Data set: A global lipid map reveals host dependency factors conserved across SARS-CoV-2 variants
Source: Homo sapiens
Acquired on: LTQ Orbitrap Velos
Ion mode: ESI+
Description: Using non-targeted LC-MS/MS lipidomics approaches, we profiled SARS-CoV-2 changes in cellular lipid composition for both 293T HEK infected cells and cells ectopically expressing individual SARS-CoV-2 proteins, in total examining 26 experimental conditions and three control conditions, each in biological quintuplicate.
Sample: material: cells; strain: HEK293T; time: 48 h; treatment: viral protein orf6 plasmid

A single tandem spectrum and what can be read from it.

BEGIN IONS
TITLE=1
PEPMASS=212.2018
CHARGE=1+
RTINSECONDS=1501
195.2285 10
194.2164 4
155.1344 7
152.1606 17
136.1759 9
127.0837 3
86.0974 100 C5H12N+
END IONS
The ion is C13H26NO+. Confidence 0.91.
